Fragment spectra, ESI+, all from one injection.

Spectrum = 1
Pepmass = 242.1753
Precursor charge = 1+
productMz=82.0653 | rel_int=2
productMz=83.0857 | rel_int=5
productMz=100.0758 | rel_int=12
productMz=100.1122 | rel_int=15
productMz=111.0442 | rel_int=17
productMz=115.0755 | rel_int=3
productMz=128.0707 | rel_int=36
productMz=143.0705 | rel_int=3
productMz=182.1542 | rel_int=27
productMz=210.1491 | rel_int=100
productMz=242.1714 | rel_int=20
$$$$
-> Ion C13H24NO3+, likely [M+H]+ of C13H23NO3; structure open. (p = 0.94). Retention time: 416 s.
Candidates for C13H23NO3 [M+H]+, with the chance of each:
7-(cyclohexylamino)-7-oxoheptanoic acid, O=C(O)CCCCCC(=O)NC1CCCCC1 42%
methyl 6-(cyclohexylamino)-6-oxohexanoate, COC(=O)CCCCC(=O)NC1CCCCC1 5%
something else 53%
Peak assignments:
83.0857 = C6H11+ (loss of C7H13NO3)
100.0758 = C5H10NO+ (loss of C8H14O2)
100.1122 = C6H14N+ (loss of C7H10O3)
111.0442 = C6H7O2+ (loss of C7H17NO)
128.0707 = C6H10NO2+ (loss of C7H14O)
182.1542 = C11H20NO+ (loss of C2H4O2)
210.1491 = C12H20NO2+ (loss of CH4O)

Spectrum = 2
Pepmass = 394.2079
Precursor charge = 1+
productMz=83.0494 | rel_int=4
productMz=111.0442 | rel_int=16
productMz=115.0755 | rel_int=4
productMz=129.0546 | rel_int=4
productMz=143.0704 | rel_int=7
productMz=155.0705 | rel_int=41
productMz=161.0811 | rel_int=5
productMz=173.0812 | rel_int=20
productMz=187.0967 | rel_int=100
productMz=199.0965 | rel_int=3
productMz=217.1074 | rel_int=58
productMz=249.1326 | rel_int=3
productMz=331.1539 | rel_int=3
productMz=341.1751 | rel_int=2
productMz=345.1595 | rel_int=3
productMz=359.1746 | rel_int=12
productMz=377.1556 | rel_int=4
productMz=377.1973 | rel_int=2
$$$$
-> Ion C17H32NO9+, likely [M+NH4]+ of C17H28O9; structure open. (p = 1.00). Retention time: 416 s.
Candidates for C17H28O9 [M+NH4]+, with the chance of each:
COC(=O)CCCCC(=O)OCCOCCOC(=O)CCCCC(=O)O (in silico) 14%
something else 86%
Peak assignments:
83.0494 = C5H7O+
111.0442 = C6H7O2+
115.0755 = C6H11O2+
143.0704 = C7H11O3+
155.0705 = C8H11O3+
161.0811 = C7H13O4+
173.0812 = C8H13O4+
187.0967 = C9H15O4+
217.1074 = C10H17O5+ (loss of C7H15NO4)

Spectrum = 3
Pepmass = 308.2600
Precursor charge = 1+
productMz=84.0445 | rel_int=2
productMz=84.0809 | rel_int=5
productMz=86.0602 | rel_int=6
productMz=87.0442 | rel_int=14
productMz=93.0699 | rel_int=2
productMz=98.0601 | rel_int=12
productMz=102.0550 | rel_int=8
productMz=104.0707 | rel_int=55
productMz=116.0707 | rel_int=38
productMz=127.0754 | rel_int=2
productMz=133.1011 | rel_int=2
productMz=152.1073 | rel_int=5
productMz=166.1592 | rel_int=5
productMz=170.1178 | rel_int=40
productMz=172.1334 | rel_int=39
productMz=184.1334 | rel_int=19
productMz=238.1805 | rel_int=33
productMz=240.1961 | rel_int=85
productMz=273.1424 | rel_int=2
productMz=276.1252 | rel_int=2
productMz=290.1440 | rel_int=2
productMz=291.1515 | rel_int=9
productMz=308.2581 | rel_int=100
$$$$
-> Composition C19H34NO2+; not identified further. (p = 1.00). Retention time: 418 s.
Peak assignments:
84.0809 = C5H10N+
86.0602 = C4H8NO+
87.0442 = C4H7O2+
98.0601 = C5H8NO+
102.0550 = C4H8NO2+
104.0707 = C4H10NO2+
116.0707 = C5H10NO2+ (loss of C14H24)
152.1073 = C9H14NO+ (loss of C10H20O)
166.1592 = C11H20N+ (loss of C8H14O2)
170.1178 = C9H16NO2+ (loss of C10H18)
172.1334 = C9H18NO2+ (loss of C10H16)
184.1334 = C10H18NO2+ (loss of C9H16)
238.1805 = C14H24NO2+ (loss of C5H10)
240.1961 = C14H26NO2+ (loss of C5H8)
308.2581 = C19H34NO2+ precursor

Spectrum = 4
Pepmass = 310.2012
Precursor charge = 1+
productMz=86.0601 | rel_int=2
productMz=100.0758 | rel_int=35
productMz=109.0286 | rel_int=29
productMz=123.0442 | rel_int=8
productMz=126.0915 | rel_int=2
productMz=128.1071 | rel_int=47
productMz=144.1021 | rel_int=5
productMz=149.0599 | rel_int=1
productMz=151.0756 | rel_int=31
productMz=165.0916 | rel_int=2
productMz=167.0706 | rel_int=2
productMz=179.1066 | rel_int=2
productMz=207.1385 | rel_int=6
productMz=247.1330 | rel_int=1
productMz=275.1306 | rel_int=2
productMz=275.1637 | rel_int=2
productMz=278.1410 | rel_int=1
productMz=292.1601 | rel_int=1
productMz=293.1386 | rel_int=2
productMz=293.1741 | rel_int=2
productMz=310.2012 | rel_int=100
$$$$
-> Composition C17H28NO4+; not identified further. (p = 1.00). Retention time: 423 s.
Peak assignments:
100.0758 = C5H10NO+
109.0286 = C6H5O2+
123.0442 = C7H7O2+ (loss of C10H21NO2)
128.1071 = C7H14NO+ (loss of C10H14O3)
144.1021 = C7H14NO2+ (loss of C10H14O2)
151.0756 = C9H11O2+ (loss of C8H17NO2)
167.0706 = C9H11O3+ (loss of C8H17NO)
179.1066 = C11H15O2+ (loss of C6H13NO2)
207.1385 = C13H19O2+ (loss of C4H9NO2)
310.2012 = C17H28NO4+ precursor

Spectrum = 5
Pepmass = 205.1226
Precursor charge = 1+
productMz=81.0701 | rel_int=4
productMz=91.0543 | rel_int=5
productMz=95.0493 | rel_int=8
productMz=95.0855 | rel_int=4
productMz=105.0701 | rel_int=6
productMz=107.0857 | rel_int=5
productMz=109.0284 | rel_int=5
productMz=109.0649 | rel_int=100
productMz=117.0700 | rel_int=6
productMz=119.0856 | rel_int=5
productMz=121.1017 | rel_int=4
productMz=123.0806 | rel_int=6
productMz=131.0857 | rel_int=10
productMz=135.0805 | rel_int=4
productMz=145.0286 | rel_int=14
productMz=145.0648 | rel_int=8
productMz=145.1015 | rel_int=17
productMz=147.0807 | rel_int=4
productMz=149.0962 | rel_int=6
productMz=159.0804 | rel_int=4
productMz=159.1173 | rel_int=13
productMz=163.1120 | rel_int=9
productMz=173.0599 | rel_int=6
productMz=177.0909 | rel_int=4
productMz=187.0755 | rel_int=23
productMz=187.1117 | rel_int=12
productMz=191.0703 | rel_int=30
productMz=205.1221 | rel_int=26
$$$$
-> Composition C13H17O2+; not identified further. (p = 1.00). Retention time: 423 s.
Peak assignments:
81.0701 = C6H9+ (loss of C7H8O2)
91.0543 = C7H7+ (loss of C6H10O2)
95.0493 = C6H7O+ (loss of C7H10O)
105.0701 = C8H9+ (loss of C5H8O2)
107.0857 = C8H11+ (loss of C5H6O2)
109.0284 = C6H5O2+ (loss of C7H12)
109.0649 = C7H9O+ (loss of C6H8O)
117.0700 = C9H9+ (loss of C4H8O2)
119.0856 = C9H11+ (loss of C4H6O2)
121.1017 = C9H13+ (loss of C4H4O2)
123.0806 = C8H11O+ (loss of C5H6O)
131.0857 = C10H11+ (loss of C3H6O2)
145.0648 = C10H9O+ (loss of C3H8O)
145.1015 = C11H13+ (loss of C2H4O2)
147.0807 = C10H11O+ (loss of C3H6O)
149.0962 = C10H13O+ (loss of C3H4O)
159.0804 = C11H11O+ (loss of C2H6O)
159.1173 = C12H15+ (loss of CH2O2)
163.1120 = C11H15O+ (loss of C2H2O)
187.1117 = C13H15O+ (loss of H2O)
205.1221 = C13H17O2+ precursor

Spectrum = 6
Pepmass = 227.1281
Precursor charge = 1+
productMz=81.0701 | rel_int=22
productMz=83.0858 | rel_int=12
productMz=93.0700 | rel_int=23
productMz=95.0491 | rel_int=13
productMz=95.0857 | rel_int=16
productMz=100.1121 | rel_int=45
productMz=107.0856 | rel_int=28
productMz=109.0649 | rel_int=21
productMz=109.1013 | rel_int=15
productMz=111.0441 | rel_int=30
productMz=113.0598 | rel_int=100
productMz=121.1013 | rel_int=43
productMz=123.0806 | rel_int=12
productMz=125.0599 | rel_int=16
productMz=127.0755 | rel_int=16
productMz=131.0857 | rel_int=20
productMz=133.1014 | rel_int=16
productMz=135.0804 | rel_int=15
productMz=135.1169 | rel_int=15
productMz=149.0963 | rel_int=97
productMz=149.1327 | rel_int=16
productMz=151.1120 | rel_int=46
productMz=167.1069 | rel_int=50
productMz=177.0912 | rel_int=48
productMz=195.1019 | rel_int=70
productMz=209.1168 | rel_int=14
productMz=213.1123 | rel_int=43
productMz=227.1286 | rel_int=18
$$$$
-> Composition C12H19O4+; not identified further. (p = 1.00). Retention time: 424 s.
Peak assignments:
81.0701 = C6H9+ (loss of C6H10O4)
83.0858 = C6H11+ (loss of C6H8O4)
93.0700 = C7H9+ (loss of C5H10O4)
95.0491 = C6H7O+ (loss of C6H12O3)
95.0857 = C7H11+ (loss of C5H8O4)
107.0856 = C8H11+ (loss of C4H8O4)
109.0649 = C7H9O+ (loss of C5H10O3)
109.1013 = C8H13+ (loss of C4H6O4)
111.0441 = C6H7O2+ (loss of C6H12O2)
113.0598 = C6H9O2+ (loss of C6H10O2)
121.1013 = C9H13+ (loss of C3H6O4)
123.0806 = C8H11O+ (loss of C4H8O3)
125.0599 = C7H9O2+ (loss of C5H10O2)
127.0755 = C7H11O2+ (loss of C5H8O2)
131.0857 = C10H11+ (loss of C2H8O4)
133.1014 = C10H13+ (loss of C2H6O4)
135.0804 = C9H11O+ (loss of C3H8O3)
135.1169 = C10H15+ (loss of C2H4O4)
149.0963 = C10H13O+ (loss of C2H6O3)
149.1327 = C11H17+ (loss of CH2O4)
151.1120 = C10H15O+ (loss of C2H4O3)
167.1069 = C10H15O2+ (loss of C2H4O2)
177.0912 = C11H13O2+ (loss of CH6O2)
195.1019 = C11H15O3+ (loss of CH4O)
209.1168 = C12H17O3+ (loss of H2O)
213.1123 = C11H17O4+ (loss of CH2)
227.1286 = C12H19O4+ precursor

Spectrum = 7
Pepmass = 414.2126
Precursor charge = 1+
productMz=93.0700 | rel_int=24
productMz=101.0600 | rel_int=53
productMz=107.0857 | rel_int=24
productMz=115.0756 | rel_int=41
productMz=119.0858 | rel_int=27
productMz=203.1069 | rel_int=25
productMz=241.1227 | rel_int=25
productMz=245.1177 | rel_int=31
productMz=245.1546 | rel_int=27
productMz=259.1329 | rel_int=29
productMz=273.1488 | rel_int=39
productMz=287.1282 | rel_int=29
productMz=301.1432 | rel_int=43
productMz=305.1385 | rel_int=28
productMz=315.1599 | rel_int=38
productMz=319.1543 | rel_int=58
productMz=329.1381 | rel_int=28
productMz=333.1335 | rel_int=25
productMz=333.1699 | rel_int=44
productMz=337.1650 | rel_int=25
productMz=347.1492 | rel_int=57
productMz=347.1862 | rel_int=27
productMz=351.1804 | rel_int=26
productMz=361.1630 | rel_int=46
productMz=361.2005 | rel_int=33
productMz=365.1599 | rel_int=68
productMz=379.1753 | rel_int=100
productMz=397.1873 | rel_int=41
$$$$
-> Ion C20H32NO8+, likely [M+NH4]+ of C20H28O8; structure open. (p = 0.96). Retention time: 427 s.
Peak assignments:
93.0700 = C7H9+
101.0600 = C5H9O2+
107.0857 = C8H11+
115.0756 = C6H11O2+
119.0858 = C9H11+
203.1069 = C13H15O2+
245.1546 = C16H21O2+ (loss of C4H11NO6)
273.1488 = C17H21O3+ (loss of C3H11NO5)
287.1282 = C17H19O4+ (loss of C3H13NO4)
301.1432 = C18H21O4+ (loss of C2H11NO4)
305.1385 = C17H21O5+ (loss of C3H11NO3)
315.1599 = C19H23O4+ (loss of CH9NO4)
319.1543 = C18H23O5+ (loss of C2H9NO3)
329.1381 = C19H21O5+ (loss of CH11NO3)
333.1335 = C18H21O6+ (loss of C2H11NO2)
333.1699 = C19H25O5+ (loss of CH7NO3)
337.1650 = C18H25O6+ (loss of C2H7NO2)
347.1492 = C19H23O6+ (loss of CH9NO2)
351.1804 = C19H27O6+ (loss of CH5NO2)
365.1599 = C19H25O7+ (loss of CH7NO)
379.1753 = C20H27O7+ (loss of H2O + NH3)
397.1873 = C20H29O8+ (loss of NH3)

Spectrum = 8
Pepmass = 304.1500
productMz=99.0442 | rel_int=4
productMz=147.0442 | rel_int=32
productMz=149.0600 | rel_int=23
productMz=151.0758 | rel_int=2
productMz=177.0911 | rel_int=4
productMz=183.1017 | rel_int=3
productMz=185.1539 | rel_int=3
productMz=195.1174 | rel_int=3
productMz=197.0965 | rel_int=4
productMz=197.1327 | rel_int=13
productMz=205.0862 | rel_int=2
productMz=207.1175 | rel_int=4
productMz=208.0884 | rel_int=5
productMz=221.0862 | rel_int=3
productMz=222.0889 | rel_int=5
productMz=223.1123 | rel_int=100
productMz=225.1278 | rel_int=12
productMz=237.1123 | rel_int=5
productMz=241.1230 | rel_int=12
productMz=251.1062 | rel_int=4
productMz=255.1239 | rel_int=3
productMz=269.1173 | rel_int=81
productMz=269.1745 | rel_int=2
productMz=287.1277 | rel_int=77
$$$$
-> Unknown. Retention time: 428 s.

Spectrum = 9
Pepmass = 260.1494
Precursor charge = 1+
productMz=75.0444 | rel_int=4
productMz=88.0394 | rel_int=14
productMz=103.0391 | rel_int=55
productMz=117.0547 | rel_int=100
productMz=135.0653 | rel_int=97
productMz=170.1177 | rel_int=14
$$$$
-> Composition C12H22NO5+; not identified further. (p = 0.99). Retention time: 434 s.
Peak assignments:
88.0394 = C3H6NO2+ (loss of C9H16O3)
103.0391 = C4H7O3+ (loss of C8H15NO2)
117.0547 = C5H9O3+ (loss of C7H13NO2)
135.0653 = C5H11O4+ (loss of C7H11NO)
170.1177 = C9H16NO2+ (loss of C3H6O3)

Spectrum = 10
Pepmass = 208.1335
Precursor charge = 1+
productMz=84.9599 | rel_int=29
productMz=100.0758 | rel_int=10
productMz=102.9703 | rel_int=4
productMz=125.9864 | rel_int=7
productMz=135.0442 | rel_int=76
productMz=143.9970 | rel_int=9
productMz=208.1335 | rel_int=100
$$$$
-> Composition C12H18NO2+; not identified further. Class: Benzene and substituted derivatives. (p = 1.00). Retention time: 437 s.
Peak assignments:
100.0758 = C5H10NO+ (loss of C7H8O)
135.0442 = C8H7O2+ (loss of C4H11N)
208.1335 = C12H18NO2+ precursor

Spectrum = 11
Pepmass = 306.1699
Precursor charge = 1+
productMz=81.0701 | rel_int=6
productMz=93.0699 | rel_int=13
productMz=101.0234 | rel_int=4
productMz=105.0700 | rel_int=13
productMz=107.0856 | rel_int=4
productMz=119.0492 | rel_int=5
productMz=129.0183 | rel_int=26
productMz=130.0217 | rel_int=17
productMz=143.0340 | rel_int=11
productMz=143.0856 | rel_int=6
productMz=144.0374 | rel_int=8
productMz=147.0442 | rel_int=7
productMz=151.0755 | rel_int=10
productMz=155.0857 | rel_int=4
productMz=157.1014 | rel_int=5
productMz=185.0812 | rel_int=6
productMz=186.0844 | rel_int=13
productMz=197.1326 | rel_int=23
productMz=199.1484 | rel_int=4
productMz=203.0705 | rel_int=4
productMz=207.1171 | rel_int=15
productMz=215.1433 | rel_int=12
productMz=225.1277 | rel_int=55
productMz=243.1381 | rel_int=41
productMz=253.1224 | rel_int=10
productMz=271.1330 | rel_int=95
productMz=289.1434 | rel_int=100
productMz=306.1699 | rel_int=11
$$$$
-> Ion C17H24NO4+, likely [M+NH4]+ of C17H20O4; structure open. (p = 0.97). Retention time: 440 s.
Peak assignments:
81.0701 = C6H9+
93.0699 = C7H9+
105.0700 = C8H9+
119.0492 = C8H7O+ (loss of C9H17NO3)
129.0183 = C5H5O4+ (loss of C12H19N)
143.0340 = C6H7O4+ (loss of C11H17N)
143.0856 = C11H11+ (loss of C6H13NO4)
147.0442 = C9H7O2+ (loss of C8H17NO2)
151.0755 = C9H11O2+ (loss of C8H13NO2)
157.1014 = C12H13+ (loss of C5H11NO4)
185.0812 = C9H13O4+ (loss of C8H11N)
197.1326 = C15H17+ (loss of C2H7NO4)
199.1484 = C15H19+ (loss of C2H5NO4)
203.0705 = C12H11O3+ (loss of C5H13NO)
207.1171 = C16H15+ (loss of CH9NO4)
215.1433 = C15H19O+ (loss of C2H5NO3)
225.1277 = C16H17O+ (loss of CH7NO3)
243.1381 = C16H19O2+ (loss of CH5NO2)
253.1224 = C17H17O2+ (loss of 2 H2O + NH3)
271.1330 = C17H19O3+ (loss of H2O + NH3)
289.1434 = C17H21O4+ (loss of NH3)
306.1699 = C17H24NO4+ precursor

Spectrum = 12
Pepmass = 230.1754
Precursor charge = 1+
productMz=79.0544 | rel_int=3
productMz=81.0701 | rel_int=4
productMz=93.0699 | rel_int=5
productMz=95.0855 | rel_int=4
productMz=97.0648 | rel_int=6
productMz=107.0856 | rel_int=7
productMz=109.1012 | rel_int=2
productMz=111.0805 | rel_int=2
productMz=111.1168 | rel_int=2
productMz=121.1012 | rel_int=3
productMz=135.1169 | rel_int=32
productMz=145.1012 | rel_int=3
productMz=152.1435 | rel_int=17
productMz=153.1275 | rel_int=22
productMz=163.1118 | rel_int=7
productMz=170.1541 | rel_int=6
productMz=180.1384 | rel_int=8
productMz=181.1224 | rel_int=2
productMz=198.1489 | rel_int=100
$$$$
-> Ion C12H24NO3+, likely [M+H]+ of C12H23NO3; structure open. (p = 1.00). Retention time: 444 s.
Peak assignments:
93.0699 = C7H9+ (loss of C5H15NO3)
97.0648 = C6H9O+ (loss of C6H15NO2)
107.0856 = C8H11+ (loss of C4H13NO3)
135.1169 = C10H15+ (loss of C2H9NO3)
152.1435 = C10H18N+ (loss of C2H6O3)
153.1275 = C10H17O+ (loss of C2H7NO2)
163.1118 = C11H15O+ (loss of CH9NO2)
170.1541 = C10H20NO+ (loss of C2H4O2)
180.1384 = C11H18NO+ (loss of CH6O2)
198.1489 = C11H20NO2+ (loss of CH4O)

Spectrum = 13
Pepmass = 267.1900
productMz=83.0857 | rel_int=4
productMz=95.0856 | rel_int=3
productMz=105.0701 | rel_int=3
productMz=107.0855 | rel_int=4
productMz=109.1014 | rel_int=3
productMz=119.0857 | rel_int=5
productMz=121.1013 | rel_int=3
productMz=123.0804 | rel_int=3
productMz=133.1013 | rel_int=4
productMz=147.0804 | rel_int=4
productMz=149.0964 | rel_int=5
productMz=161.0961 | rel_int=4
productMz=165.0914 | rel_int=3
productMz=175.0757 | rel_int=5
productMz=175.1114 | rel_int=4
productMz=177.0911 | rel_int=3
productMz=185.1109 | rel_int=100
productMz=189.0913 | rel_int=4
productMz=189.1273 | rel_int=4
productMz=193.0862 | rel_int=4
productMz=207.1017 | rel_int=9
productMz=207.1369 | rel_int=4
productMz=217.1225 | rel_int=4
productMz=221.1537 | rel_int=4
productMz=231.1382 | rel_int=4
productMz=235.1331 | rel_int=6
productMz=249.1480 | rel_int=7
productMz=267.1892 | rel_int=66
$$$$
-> Unassigned. Retention time: 448 s.

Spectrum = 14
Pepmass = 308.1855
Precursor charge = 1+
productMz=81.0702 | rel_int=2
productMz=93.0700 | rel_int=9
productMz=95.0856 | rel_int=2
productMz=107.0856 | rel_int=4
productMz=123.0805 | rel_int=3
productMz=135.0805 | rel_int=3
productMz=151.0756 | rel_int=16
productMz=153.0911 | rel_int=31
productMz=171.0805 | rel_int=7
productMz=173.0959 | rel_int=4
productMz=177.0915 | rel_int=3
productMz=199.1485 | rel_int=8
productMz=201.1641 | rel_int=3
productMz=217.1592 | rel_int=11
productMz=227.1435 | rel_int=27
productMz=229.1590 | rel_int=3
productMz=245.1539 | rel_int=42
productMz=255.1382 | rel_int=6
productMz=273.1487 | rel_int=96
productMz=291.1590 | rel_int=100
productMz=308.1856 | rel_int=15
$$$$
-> Ion C17H26NO4+, likely [M+NH4]+ of C17H22O4; structure open. (p = 0.99). Retention time: 457 s.
Peak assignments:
93.0700 = C7H9+
107.0856 = C8H11+
151.0756 = C9H11O2+ (loss of C8H15NO2)
153.0911 = C9H13O2+ (loss of C8H13NO2)
199.1485 = C15H19+ (loss of C2H7NO4)
217.1592 = C15H21O+ (loss of C2H5NO3)
227.1435 = C16H19O+ (loss of CH7NO3)
245.1539 = C16H21O2+ (loss of CH5NO2)
255.1382 = C17H19O2+ (loss of 2 H2O + NH3)
273.1487 = C17H21O3+ (loss of H2O + NH3)
291.1590 = C17H23O4+ (loss of NH3)
308.1856 = C17H26NO4+ precursor

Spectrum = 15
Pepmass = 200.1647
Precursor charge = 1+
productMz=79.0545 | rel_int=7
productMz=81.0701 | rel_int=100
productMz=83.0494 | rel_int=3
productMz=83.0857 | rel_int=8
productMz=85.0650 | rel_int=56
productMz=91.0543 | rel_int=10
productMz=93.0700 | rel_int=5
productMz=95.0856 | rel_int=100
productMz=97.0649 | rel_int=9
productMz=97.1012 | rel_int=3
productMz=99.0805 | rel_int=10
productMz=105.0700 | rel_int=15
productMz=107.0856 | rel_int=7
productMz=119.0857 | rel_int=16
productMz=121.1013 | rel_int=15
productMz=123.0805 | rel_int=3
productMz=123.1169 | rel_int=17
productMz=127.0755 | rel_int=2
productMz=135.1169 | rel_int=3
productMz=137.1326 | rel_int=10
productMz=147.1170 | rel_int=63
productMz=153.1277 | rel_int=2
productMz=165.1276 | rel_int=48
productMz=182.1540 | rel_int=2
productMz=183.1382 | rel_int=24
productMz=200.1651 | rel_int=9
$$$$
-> Composition C11H22NO2+; not identified further. (p = 0.96). Retention time: 460 s.
Peak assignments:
79.0545 = C6H7+ (loss of C5H15NO2)
81.0701 = C6H9+ (loss of C5H13NO2)
83.0857 = C6H11+ (loss of C5H11NO2)
85.0650 = C5H9O+ (loss of C6H13NO)
91.0543 = C7H7+ (loss of C4H15NO2)
93.0700 = C7H9+ (loss of C4H13NO2)
95.0856 = C7H11+ (loss of C4H11NO2)
97.0649 = C6H9O+ (loss of C5H13NO)
99.0805 = C6H11O+ (loss of C5H11NO)
105.0700 = C8H9+ (loss of C3H13NO2)
107.0856 = C8H11+ (loss of C3H11NO2)
119.0857 = C9H11+ (loss of C2H11NO2)
121.1013 = C9H13+ (loss of C2H9NO2)
123.1169 = C9H15+ (loss of C2H7NO2)
137.1326 = C10H17+ (loss of CH5NO2)
147.1170 = C11H15+ (loss of 2 H2O + NH3)
165.1276 = C11H17O+ (loss of H2O + NH3)
183.1382 = C11H19O2+ (loss of NH3)
200.1651 = C11H22NO2+ precursor

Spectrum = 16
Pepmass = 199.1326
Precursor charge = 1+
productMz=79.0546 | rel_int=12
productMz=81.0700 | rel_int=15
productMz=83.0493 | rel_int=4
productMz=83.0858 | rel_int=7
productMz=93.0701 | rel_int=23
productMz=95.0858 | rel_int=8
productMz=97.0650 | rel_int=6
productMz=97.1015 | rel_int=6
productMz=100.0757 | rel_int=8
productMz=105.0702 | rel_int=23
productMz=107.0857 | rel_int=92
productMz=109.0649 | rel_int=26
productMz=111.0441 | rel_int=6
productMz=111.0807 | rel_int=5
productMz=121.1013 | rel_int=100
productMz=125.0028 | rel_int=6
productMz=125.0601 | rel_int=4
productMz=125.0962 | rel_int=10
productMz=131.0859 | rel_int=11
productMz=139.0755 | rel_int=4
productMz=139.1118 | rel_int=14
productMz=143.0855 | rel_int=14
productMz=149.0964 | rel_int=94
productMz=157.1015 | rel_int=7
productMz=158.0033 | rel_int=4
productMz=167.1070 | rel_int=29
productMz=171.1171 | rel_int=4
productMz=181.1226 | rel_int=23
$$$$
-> Ion C11H19O3+, likely [M+H]+ of C11H18O3; structure open. (p = 0.86). Retention time: 466 s.
Peak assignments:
79.0546 = C6H7+ (loss of C5H12O3)
81.0700 = C6H9+ (loss of C5H10O3)
83.0493 = C5H7O+ (loss of C6H12O2)
83.0858 = C6H11+ (loss of C5H8O3)
93.0701 = C7H9+ (loss of C4H10O3)
95.0858 = C7H11+ (loss of C4H8O3)
97.0650 = C6H9O+ (loss of C5H10O2)
97.1015 = C7H13+ (loss of C4H6O3)
105.0702 = C8H9+ (loss of C3H10O3)
107.0857 = C8H11+ (loss of C3H8O3)
109.0649 = C7H9O+ (loss of C4H10O2)
111.0441 = C6H7O2+ (loss of C5H12O)
111.0807 = C7H11O+ (loss of C4H8O2)
121.1013 = C9H13+ (loss of C2H6O3)
125.0962 = C8H13O+ (loss of C3H6O2)
131.0859 = C10H11+ (loss of CH8O3)
139.0755 = C8H11O2+ (loss of C3H8O)
139.1118 = C9H15O+ (loss of C2H4O2)
149.0964 = C10H13O+ (loss of CH6O2)
167.1070 = C10H15O2+ (loss of CH4O)
181.1226 = C11H17O2+ (loss of H2O)

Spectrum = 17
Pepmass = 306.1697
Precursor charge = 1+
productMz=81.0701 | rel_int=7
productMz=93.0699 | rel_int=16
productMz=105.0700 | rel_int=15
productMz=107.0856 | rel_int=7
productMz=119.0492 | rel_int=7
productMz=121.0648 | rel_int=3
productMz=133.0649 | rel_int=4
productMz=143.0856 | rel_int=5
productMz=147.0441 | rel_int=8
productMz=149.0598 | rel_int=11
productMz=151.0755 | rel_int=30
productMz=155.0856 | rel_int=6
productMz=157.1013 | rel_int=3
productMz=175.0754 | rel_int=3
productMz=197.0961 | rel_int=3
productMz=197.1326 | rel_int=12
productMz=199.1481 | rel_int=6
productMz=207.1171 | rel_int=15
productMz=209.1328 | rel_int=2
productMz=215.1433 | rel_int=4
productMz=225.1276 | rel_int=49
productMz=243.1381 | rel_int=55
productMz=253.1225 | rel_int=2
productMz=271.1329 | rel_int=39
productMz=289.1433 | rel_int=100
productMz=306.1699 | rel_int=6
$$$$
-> Composition C17H24NO4+; not identified further. (p = 1.00). Retention time: 471 s.
Peak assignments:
81.0701 = C6H9+
93.0699 = C7H9+
105.0700 = C8H9+
107.0856 = C8H11+ (loss of C9H13NO4)
119.0492 = C8H7O+ (loss of C9H17NO3)
143.0856 = C11H11+ (loss of C6H13NO4)
147.0441 = C9H7O2+ (loss of C8H17NO2)
149.0598 = C9H9O2+ (loss of C8H15NO2)
151.0755 = C9H11O2+ (loss of C8H13NO2)
155.0856 = C12H11+ (loss of C5H13NO4)
197.1326 = C15H17+ (loss of C2H7NO4)
199.1481 = C15H19+ (loss of C2H5NO4)
207.1171 = C16H15+ (loss of CH9NO4)
215.1433 = C15H19O+ (loss of C2H5NO3)
225.1276 = C16H17O+ (loss of CH7NO3)
243.1381 = C16H19O2+ (loss of CH5NO2)
271.1329 = C17H19O3+ (loss of H2O + NH3)
289.1433 = C17H21O4+ (loss of NH3)
306.1699 = C17H24NO4+ precursor

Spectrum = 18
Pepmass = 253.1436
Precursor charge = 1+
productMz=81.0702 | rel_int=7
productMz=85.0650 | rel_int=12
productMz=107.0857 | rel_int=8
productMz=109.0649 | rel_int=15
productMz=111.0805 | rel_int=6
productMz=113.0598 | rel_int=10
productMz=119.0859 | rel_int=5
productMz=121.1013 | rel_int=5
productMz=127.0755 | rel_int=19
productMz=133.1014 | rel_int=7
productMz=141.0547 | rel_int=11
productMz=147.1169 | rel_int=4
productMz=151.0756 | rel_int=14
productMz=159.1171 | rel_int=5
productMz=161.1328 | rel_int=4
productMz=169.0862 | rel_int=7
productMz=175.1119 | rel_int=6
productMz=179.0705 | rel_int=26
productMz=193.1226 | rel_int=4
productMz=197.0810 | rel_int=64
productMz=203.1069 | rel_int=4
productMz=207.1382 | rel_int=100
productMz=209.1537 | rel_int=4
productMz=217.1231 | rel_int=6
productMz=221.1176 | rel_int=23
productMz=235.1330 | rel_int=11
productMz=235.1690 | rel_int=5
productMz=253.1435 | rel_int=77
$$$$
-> Ion C14H21O4+, likely [M+H]+ of C14H20O4; structure open. (p = 0.90). Retention time: 473 s.
Peak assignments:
81.0702 = C6H9+ (loss of C8H12O4)
85.0650 = C5H9O+ (loss of C9H12O3)
107.0857 = C8H11+ (loss of C6H10O4)
109.0649 = C7H9O+ (loss of C7H12O3)
111.0805 = C7H11O+ (loss of C7H10O3)
113.0598 = C6H9O2+ (loss of C8H12O2)
119.0859 = C9H11+ (loss of C5H10O4)
121.1013 = C9H13+ (loss of C5H8O4)
127.0755 = C7H11O2+ (loss of C7H10O2)
133.1014 = C10H13+ (loss of C4H8O4)
141.0547 = C7H9O3+ (loss of C7H12O)
147.1169 = C11H15+ (loss of C3H6O4)
151.0756 = C9H11O2+ (loss of C5H10O2)
159.1171 = C12H15+ (loss of C2H6O4)
169.0862 = C9H13O3+ (loss of C5H8O)
175.1119 = C12H15O+ (loss of C2H6O3)
179.0705 = C10H11O3+ (loss of C4H10O)
193.1226 = C12H17O2+ (loss of C2H4O2)
197.0810 = C10H13O4+ (loss of C4H8)
207.1382 = C13H19O2+ (loss of CH2O2)
209.1537 = C13H21O2+ (loss of CO2)
217.1231 = C14H17O2+ (loss of 2 H2O)
221.1176 = C13H17O3+ (loss of CH4O)
235.1330 = C14H19O3+ (loss of H2O)
253.1435 = C14H21O4+ precursor

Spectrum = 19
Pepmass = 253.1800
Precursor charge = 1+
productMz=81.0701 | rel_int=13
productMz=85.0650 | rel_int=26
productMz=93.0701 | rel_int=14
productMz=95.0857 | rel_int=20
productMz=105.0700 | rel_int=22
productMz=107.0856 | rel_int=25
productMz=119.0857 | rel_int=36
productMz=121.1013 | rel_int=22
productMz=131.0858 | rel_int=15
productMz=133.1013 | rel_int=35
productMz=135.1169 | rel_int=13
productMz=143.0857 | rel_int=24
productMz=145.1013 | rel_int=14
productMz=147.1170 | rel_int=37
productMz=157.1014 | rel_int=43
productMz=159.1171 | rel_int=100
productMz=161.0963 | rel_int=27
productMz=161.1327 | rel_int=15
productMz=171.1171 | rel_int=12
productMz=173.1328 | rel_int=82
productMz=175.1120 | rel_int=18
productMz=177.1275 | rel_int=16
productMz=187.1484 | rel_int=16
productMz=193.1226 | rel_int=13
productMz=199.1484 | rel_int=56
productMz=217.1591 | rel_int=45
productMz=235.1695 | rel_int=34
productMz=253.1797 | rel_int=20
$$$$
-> Ion C15H25O3+, likely [M+H]+ of C15H24O3; structure open. (p = 0.84). Retention time: 477 s.
Peak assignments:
81.0701 = C6H9+ (loss of C9H16O3)
85.0650 = C5H9O+ (loss of C10H16O2)
93.0701 = C7H9+ (loss of C8H16O3)
95.0857 = C7H11+ (loss of C8H14O3)
105.0700 = C8H9+ (loss of C7H16O3)
107.0856 = C8H11+ (loss of C7H14O3)
119.0857 = C9H11+ (loss of C6H14O3)
121.1013 = C9H13+ (loss of C6H12O3)
131.0858 = C10H11+ (loss of C5H14O3)
133.1013 = C10H13+ (loss of C5H12O3)
135.1169 = C10H15+ (loss of C5H10O3)
147.1170 = C11H15+ (loss of C4H10O3)
157.1014 = C12H13+ (loss of C3H12O3)
159.1171 = C12H15+ (loss of C3H10O3)
161.1327 = C12H17+ (loss of C3H8O3)
171.1171 = C13H15+ (loss of C2H10O3)
173.1328 = C13H17+ (loss of C2H8O3)
175.1120 = C12H15O+ (loss of C3H10O2)
177.1275 = C12H17O+ (loss of C3H8O2)
187.1484 = C14H19+ (loss of CH6O3)
193.1226 = C12H17O2+ (loss of C3H8O)
199.1484 = C15H19+ (loss of 3 H2O)
217.1591 = C15H21O+ (loss of 2 H2O)
235.1695 = C15H23O2+ (loss of H2O)
253.1797 = C15H25O3+ precursor

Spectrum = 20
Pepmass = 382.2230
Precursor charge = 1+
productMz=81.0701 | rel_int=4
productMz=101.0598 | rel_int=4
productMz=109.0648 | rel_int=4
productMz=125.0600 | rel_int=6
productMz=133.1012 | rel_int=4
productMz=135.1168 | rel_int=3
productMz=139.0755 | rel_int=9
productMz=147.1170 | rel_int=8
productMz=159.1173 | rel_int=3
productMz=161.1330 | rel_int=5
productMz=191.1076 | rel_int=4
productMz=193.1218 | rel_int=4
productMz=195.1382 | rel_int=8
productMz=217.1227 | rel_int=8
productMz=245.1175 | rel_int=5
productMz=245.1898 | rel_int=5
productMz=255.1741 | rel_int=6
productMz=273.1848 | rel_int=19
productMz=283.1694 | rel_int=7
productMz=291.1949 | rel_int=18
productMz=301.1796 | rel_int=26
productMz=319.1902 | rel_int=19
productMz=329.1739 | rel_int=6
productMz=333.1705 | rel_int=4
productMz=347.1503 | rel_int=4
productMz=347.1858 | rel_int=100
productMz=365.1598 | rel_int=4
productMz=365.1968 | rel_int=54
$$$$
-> Ion C20H32NO6+, likely [M+NH4]+ of C20H28O6; structure open. (p = 1.00). Retention time: 482 s.
Peak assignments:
101.0598 = C5H9O2+
125.0600 = C7H9O2+
139.0755 = C8H11O2+
147.1170 = C11H15+
161.1330 = C12H17+
195.1382 = C12H19O2+ (loss of C8H13NO4)
217.1227 = C14H17O2+ (loss of C6H15NO4)
245.1898 = C17H25O+ (loss of C3H7NO5)
255.1741 = C18H23O+ (loss of C2H9NO5)
273.1848 = C18H25O2+ (loss of C2H7NO4)
283.1694 = C19H23O2+ (loss of CH9NO4)
301.1796 = C19H25O3+ (loss of CH7NO3)
319.1902 = C19H27O4+ (loss of CH5NO2)
347.1858 = C20H27O5+ (loss of H2O + NH3)
365.1968 = C20H29O6+ (loss of NH3)

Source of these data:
Source given for the study: environmental samples
MS platform: Q Exactive
Extract: solid-phase extraction (PPL)
Setting: coral reef, Moorea
Material: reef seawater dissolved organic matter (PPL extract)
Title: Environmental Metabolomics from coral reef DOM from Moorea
